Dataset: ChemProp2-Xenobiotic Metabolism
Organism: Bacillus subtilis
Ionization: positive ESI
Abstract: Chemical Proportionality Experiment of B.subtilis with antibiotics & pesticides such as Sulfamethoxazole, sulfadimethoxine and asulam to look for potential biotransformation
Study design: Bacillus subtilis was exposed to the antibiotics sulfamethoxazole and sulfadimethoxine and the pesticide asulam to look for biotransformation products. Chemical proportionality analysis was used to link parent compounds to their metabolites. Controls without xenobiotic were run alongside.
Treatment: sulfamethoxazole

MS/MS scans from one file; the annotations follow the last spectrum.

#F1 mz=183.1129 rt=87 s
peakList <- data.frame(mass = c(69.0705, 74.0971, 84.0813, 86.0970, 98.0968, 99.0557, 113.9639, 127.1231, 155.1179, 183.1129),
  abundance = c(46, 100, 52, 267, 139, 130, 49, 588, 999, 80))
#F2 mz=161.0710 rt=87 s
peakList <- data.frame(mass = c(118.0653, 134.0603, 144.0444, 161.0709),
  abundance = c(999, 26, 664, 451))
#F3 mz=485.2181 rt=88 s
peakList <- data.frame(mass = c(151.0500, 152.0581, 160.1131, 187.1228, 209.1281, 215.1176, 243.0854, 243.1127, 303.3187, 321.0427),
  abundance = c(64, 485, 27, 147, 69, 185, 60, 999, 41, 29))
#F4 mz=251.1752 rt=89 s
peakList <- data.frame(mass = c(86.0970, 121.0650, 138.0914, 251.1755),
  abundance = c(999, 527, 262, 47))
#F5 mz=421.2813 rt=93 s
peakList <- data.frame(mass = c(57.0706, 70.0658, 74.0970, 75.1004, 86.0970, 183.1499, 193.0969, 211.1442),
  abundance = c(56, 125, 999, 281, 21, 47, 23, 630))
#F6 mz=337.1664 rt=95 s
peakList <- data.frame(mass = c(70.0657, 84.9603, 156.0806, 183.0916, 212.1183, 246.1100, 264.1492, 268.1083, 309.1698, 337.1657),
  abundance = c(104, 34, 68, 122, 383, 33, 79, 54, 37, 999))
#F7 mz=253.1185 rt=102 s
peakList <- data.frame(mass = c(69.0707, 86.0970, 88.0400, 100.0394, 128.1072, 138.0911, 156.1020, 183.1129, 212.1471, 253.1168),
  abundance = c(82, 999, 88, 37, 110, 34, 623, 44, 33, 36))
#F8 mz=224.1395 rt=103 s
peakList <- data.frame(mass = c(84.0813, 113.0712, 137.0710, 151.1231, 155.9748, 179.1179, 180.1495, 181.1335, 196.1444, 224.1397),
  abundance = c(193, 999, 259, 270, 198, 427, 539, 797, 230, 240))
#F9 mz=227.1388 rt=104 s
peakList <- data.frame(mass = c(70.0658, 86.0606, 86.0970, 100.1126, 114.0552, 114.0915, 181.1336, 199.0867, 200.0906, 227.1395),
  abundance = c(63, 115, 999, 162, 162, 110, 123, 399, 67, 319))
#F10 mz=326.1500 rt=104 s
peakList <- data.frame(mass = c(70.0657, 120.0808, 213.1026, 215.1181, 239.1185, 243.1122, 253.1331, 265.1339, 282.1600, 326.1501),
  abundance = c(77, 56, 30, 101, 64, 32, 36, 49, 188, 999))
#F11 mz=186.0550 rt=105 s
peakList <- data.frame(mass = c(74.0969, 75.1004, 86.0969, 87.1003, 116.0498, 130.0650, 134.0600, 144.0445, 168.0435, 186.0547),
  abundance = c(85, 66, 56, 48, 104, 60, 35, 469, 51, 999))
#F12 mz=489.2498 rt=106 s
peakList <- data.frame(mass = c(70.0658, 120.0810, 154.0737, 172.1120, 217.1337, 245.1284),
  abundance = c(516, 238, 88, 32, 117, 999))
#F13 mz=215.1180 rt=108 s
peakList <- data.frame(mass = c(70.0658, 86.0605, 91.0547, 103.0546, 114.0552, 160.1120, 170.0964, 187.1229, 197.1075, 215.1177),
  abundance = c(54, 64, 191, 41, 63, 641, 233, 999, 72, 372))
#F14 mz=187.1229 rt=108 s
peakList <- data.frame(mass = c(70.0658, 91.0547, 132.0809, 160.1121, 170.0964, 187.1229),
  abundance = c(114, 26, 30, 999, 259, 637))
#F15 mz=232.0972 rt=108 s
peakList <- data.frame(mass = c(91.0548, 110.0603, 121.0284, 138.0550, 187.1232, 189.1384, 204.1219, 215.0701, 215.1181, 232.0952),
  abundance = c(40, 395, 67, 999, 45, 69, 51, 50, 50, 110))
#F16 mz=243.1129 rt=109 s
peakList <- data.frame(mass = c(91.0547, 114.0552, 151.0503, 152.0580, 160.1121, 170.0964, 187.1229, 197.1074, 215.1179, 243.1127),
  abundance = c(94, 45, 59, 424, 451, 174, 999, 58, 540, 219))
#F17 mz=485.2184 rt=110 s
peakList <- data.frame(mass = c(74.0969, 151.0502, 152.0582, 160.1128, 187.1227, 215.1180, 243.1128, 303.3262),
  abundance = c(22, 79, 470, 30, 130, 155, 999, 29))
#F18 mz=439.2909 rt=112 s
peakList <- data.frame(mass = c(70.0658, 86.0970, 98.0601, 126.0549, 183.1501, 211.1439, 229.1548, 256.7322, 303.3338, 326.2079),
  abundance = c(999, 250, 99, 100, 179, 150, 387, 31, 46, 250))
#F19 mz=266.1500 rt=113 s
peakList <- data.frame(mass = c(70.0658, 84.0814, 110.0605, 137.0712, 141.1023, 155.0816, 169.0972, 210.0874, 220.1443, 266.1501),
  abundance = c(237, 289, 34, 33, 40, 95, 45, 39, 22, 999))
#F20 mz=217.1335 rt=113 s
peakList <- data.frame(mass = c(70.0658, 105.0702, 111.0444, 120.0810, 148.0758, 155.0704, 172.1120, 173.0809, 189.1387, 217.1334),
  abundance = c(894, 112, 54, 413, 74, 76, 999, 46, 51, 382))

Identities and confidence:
F1 (183.1129): Composition C9H15N2O2+; not identified further. Likely class: Carboxylic acids and derivatives.
Chance of each structure for C9H14N2O2 [M+H]+: Cyclo(dehydroala-Leu), C=C1NC(=O)C(CC(C)C)NC1=O 22% | Cyclo-(dehydroAla-Ile), C=C1NC(=O)C(C(C)CC)NC1=O 4% | other 74%
Peaks: 183.1129 C9H15N2O2+ precursor | 155.1179 C8H15N2O+ (CO lost) | 127.1231 C7H15N2+ (C2O2 lost) | 99.0557 C4H7N2O+ (C5H8O lost) | 98.0968 C6H12N+ (C3H3NO2 lost) | 86.0970 C5H12N+ (C4H3NO2 lost) | 84.0813 C5H10N+ (C4H5NO2 lost) | 74.0971 C4H12N+ | 69.0705 C5H9+
F2 (161.0710): Ion C9H9N2O+, likely [M+H]+ of C9H8N2O; structure open. Likely class: Indoles and derivatives.
Chance of each structure for C9H8N2O [M+H]+: 1H-indole-3-carboxamide, NC(=O)c1c[nH]c2ccccc12 19% | other 81%
Peaks: 161.0709 C9H9N2O+ precursor | 144.0444 C9H6NO+ (NH3 lost) | 118.0653 C8H8N+ (HNCO lost)
F3 (485.2181): Composition C28H29N4O4+; not identified further.
Peaks: 243.1127 C14H15N2O2+ | 215.1176 C13H15N2O+ | 209.1281 C11H17N2O2+ | 187.1228 C12H15N2+ | 152.0581 C7H8N2O2+• | 151.0500 C7H7N2O2+
F4 (251.1752): Ion C14H23N2O2+, likely [M+H]+ of C14H22N2O2; structure open. Likely class: Carboxylic acids and derivatives.
Peaks: 251.1755 C14H23N2O2+ precursor | 138.0914 C8H12NO+ | 121.0650 C8H9O+ | 86.0970 C5H12N+
F5 (421.2813): Composition C22H37N4O4+; not identified further. Likely class: Carboxylic acids and derivatives.
Peaks: 211.1442 C11H19N2O2+ | 183.1499 C10H19N2O+ | 74.0970 C4H12N+ | 70.0658 C4H8N+ | 57.0706 C4H9+
F6 (337.1664): Ion C19H21N4O2+, likely [M+H]+ of C19H20N4O2; structure open. Likely class: Carboxylic acids and derivatives.
Chance of each structure for C19H20N4O2 [M+H]+: O=C1C2Cc3[nH]cnc3C(Cc3ccccc3)N2C(=O)C2CCCN12 (in silico) 11% | O=C1NC(Cc2ncn3c2CCc2ccccc2-3)C(=O)N2CCCC12 (in silico) 4% | other 85%
Peaks: 337.1657 C19H21N4O2+ precursor | 268.1083 C15H14N3O2+ (C4H7N lost) | 264.1492 C17H18N3+ (C2H3NO2 lost) | 212.1183 C13H14N3+ | 183.0916 C12H11N2+ | 156.0806 C11H10N+ | 70.0657 C4H8N+
F7 (253.1185): Composition C12H17N2O4+; not identified further. Likely class: Carboxylic acids and derivatives.
Peaks: 253.1168 C12H17N2O4+ precursor | 183.1129 C9H15N2O2+ (C3H2O2 lost) | 156.1020 C8H14NO2+ (C4H3NO2 lost) | 128.1072 C7H14NO+ | 88.0400 C3H6NO2+ | 86.0970 C5H12N+ | 69.0707 C5H9+
F8 (224.1395): Composition C11H18N3O2+; not identified further.
Peaks: 224.1397 C11H18N3O2+ precursor | 196.1444 C10H18N3O+ (CO lost) | 181.1335 C10H17N2O+ (HNCO lost) | 180.1495 C10H18N3+ (CO2 lost) | 179.1179 C10H15N2O+ (CH3NO lost) | 151.1231 C9H15N2+ (C2H3NO2 lost) | 137.0710 C7H9N2O+ (C4H9NO lost) | 113.0712 C5H9N2O+ | 84.0813 C5H10N+
F9 (227.1388): Ion C11H19N2O3+, likely [M+H]+ of C11H18N2O3; structure open. Likely class: Carboxylic acids and derivatives.
Peaks: 227.1395 C11H19N2O3+ precursor | 181.1336 C10H17N2O+ (CH2O2 lost) | 114.0915 C6H12NO+ | 114.0552 C5H8NO2+ | 100.1126 C6H14N+ | 86.0970 C5H12N+ | 86.0606 C4H8NO+ | 70.0658 C4H8N+
F10 (326.1500): Ion C18H20N3O3+, likely [M+H]+ of C18H19N3O3; structure open.
Peaks: 326.1501 C18H20N3O3+ precursor | 282.1600 C17H20N3O+ (CO2 lost) | 265.1339 C17H17N2O+ (CH3NO2 lost) | 253.1331 C16H17N2O+ (C2H3NO2 lost) | 243.1122 C14H15N2O2+ (C4H5NO lost) | 239.1185 C15H15N2O+ (C3H5NO2 lost) | 215.1181 C13H15N2O+ | 213.1026 C13H13N2O+ | 120.0808 C8H10N+ | 70.0657 C4H8N+
F11 (186.0550): Composition C11H8NO2+; not identified further.
Peaks: 186.0547 C11H8NO2+ precursor | 144.0445 C9H6NO+ (C2H2O lost) | 130.0650 C9H8N+ (C2O2 lost) | 116.0498 C8H6N+ (C3H2O2 lost)
F12 (489.2498): Composition C28H33N4O4+; not identified further. Likely class: Carboxylic acids and derivatives.
Peaks: 245.1284 C14H17N2O2+ | 217.1337 C13H17N2O+ | 120.0810 C8H10N+ | 70.0658 C4H8N+
F13 (215.1180): Composition C13H15N2O+; not identified further.
Peaks: 215.1177 C13H15N2O+ precursor | 197.1075 C13H13N2+ (H2O lost) | 187.1229 C12H15N2+ (CO lost) | 170.0964 C12H12N+ (CH3NO lost) | 160.1120 C11H14N+ (C2HNO lost) | 103.0546 C8H7+ | 91.0547 C7H7+ | 86.0605 C4H8NO+ | 70.0658 C4H8N+
F14 (187.1229): Composition C12H15N2+; not identified further.
Peaks: 187.1229 C12H15N2+ precursor | 170.0964 C12H12N+ (NH3 lost) | 160.1121 C11H14N+ (HCN lost) | 70.0658 C4H8N+
F15 (232.0972): Ion C13H14NO3+, likely [M+H]+ of C13H13NO3; structure open.
Chance of each structure for C13H13NO3 [M+H]+: C#CCCC(=O)NCC(=O)Oc1ccccc1 (in silico) 13% | O=C1NCCC=C1CC(=O)c1ccc(O)cc1 12% | other 75%
Peaks: 232.0952 C13H14NO3+ precursor | 215.0701 C13H11O3+ (NH3 lost) | 138.0550 C7H8NO2+ (C6H6O lost) | 121.0284 C7H5O2+ | 110.0603 C6H8NO+
F16 (243.1129): Composition C14H15N2O2+; not identified further.
Peaks: 243.1127 C14H15N2O2+ precursor | 215.1179 C13H15N2O+ (CO lost) | 197.1074 C13H13N2+ (CH2O2 lost) | 187.1229 C12H15N2+ (C2O2 lost) | 170.0964 C12H12N+ (C2H3NO2 lost) | 160.1121 C11H14N+ (C3HNO2 lost) | 152.0580 C7H8N2O2+• | 151.0503 C7H7N2O2+ (C7H8 lost) | 114.0552 C5H8NO2+ | 91.0547 C7H7+
F17 (485.2184): Composition C28H29N4O4+; not identified further.
Peaks: 243.1128 C14H15N2O2+ | 215.1180 C13H15N2O+ | 187.1227 C12H15N2+ | 152.0582 C7H8N2O2+• | 151.0502 C7H7N2O2+
F18 (439.2909): Ion C22H39N4O5+, likely [M+H]+ of C22H38N4O5; structure open. Likely class: Polypeptides.
Chance of each structure for C22H38N4O5 [M+H]+: CC(C)CC(N)C(=O)N1CCCC1C(=O)N1CCCC1C(=O)NC(CC(C)C)C(=O)O 4% | CCC(C)C(NC(=O)C1CCCN1C(=O)C1CCCN1C(=O)C(N)CC(C)C)C(=O)O (in silico) 4% | CCC(C)C(N)C(=O)N1CCCC1C(=O)N1CCCC1C(=O)NC(C(=O)O)C(C)CC (in silico) 3% | CCC(C)C(N)C(=O)N1CCCC1C(=O)N1CCCC1C(=O)NC(CC(C)C)C(=O)O (in silico) 3% | other 86%
Peaks: 326.2079 C16H28N3O4+ | 229.1548 C11H21N2O3+ | 211.1439 C11H19N2O2+ | 183.1501 C10H19N2O+ | 126.0549 C6H8NO2+ | 98.0601 C5H8NO+ | 86.0970 C5H12N+ | 70.0658 C4H8N+
F19 (266.1500): Composition C13H20N3O3+; not identified further.
Peaks: 266.1501 C13H20N3O3+ precursor | 220.1443 C12H18N3O+ (CH2O2 lost) | 210.0874 C9H12N3O3+ (C4H8 lost) | 169.0972 C8H13N2O2+ (C5H7NO lost) | 155.0816 C7H11N2O2+ | 141.1023 C7H13N2O+ | 137.0712 C7H9N2O+ | 110.0605 C6H8NO+ | 84.0814 C5H10N+ | 70.0658 C4H8N+
F20 (217.1335): Composition C13H17N2O+; not identified further. May be an in-source fragment.
Peaks: 217.1334 C13H17N2O+ precursor | 189.1387 C12H17N2+ (CO lost) | 172.1120 C12H14N+ (CH3NO lost) | 148.0758 C9H10NO+ (C4H7N lost) | 120.0810 C8H10N+ (C5H7NO lost) | 105.0702 C8H9+ | 70.0658 C4H8N+
